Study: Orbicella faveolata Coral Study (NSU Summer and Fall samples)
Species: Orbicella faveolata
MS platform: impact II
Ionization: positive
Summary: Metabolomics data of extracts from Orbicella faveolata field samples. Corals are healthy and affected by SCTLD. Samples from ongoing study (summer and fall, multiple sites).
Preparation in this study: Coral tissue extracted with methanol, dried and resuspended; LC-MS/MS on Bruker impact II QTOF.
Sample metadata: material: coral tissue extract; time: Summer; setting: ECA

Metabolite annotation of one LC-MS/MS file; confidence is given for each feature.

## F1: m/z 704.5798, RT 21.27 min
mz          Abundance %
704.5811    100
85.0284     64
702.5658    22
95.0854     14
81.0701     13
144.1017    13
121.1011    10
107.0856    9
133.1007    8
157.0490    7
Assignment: Level 4: C43H78NO6+.
Peaks:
- 704.5811 precursor
- 157.0490 C7H9O4+
- 133.1007 C10H13+
- 121.1011 C9H13+
- 107.0856 C8H11+
- 95.0854 C7H11+
- 85.0284 C4H5O2+
- 81.0701 C6H9+

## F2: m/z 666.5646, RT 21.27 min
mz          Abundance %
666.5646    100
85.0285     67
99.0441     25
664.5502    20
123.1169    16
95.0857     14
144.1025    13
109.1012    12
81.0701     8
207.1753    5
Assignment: Level 4: C40H76NO6+.
Peaks:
- 666.5646 precursor
- 207.1753 C14H23O+
- 123.1169 C9H15+
- 109.1012 C8H13+
- 99.0441 C5H7O2+
- 95.0857 C7H11+
- 85.0285 C4H5O2+
- 81.0701 C6H9+

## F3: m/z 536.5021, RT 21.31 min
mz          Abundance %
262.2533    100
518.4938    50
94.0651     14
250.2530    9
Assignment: C34H66NO3+; most likely C34H65NO3 as [M+H]+. No structure assigned. Estimated probability 1.00.
Peaks:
- 518.4938 C34H64NO2+
- 262.2533 C18H32N+
- 250.2530 C17H32N+
- 94.0651 C6H8N+

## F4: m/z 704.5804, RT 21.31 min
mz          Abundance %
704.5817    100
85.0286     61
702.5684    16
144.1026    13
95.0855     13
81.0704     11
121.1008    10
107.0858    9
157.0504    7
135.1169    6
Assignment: Formula only (level 4): ion C43H78NO6+; adduct uncertain.
Peaks:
- 704.5817 precursor
- 157.0504 C7H9O4+
- 135.1169 C10H15+
- 121.1008 C9H13+
- 107.0858 C8H11+
- 95.0855 C7H11+
- 85.0286 C4H5O2+
- 81.0704 C6H9+

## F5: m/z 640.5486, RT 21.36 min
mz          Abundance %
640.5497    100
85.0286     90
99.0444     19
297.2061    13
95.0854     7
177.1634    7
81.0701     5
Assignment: Formula only (level 4): ion C38H74NO6+; adduct uncertain.
Peaks:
- 640.5497 precursor
- 297.2061 C17H29O4+
- 177.1634 C13H21+
- 99.0444 C5H7O2+
- 95.0854 C7H11+
- 85.0286 C4H5O2+
- 81.0701 C6H9+

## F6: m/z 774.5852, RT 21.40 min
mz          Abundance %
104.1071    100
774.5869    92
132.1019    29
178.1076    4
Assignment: Ion formula probably C46H80NO8+.
Peaks:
- 774.5869 precursor
- 178.1076 C7H16NO4+
- 132.1019 C6H14NO2+
- 104.1071 C5H14NO+

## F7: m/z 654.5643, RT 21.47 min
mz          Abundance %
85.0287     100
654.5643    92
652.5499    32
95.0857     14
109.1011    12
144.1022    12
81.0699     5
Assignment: Level 4: C39H76NO6+.
Peaks:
- 654.5643 precursor
- 109.1011 C8H13+
- 95.0857 C7H11+
- 85.0287 C4H5O2+
- 81.0699 C6H9+

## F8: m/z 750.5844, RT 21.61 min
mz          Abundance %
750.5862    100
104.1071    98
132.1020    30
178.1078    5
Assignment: The ion is C44H80NO8+. Likely class: Glycerolipids. Estimated probability 0.99.
Peaks:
- 750.5862 precursor
- 178.1078 C7H16NO4+
- 132.1020 C6H14NO2+
- 104.1071 C5H14NO+

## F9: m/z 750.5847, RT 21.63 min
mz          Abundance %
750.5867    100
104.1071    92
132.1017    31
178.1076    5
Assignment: The ion is C44H80NO8+. Likely class: Glycerolipids. Estimated probability 0.99.
Peaks:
- 750.5867 precursor
- 178.1076 C7H16NO4+
- 132.1017 C6H14NO2+
- 104.1071 C5H14NO+

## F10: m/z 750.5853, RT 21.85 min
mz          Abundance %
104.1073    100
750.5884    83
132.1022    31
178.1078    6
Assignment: The ion is C44H80NO8+. Likely class: Glycerolipids. Estimated probability 0.99.
Peaks:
- 750.5884 precursor
- 178.1078 C7H16NO4+
- 132.1022 C6H14NO2+
- 104.1073 C5H14NO+

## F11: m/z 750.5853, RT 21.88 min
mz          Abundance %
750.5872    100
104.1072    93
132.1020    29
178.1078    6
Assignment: The ion is C44H80NO8+. Likely class: Glycerolipids. Estimated probability 0.99.
Peaks:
- 750.5872 precursor
- 178.1078 C7H16NO4+
- 132.1020 C6H14NO2+
- 104.1072 C5H14NO+

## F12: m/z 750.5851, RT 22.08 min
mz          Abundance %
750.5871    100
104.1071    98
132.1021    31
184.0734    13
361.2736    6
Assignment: The ion is C44H80NO8+. Estimated probability 0.93.
Peaks:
- 750.5871 precursor
- 361.2736 C23H37O3+
- 184.0734 C9H12O4+•
- 132.1021 C6H14NO2+
- 104.1071 C5H14NO+
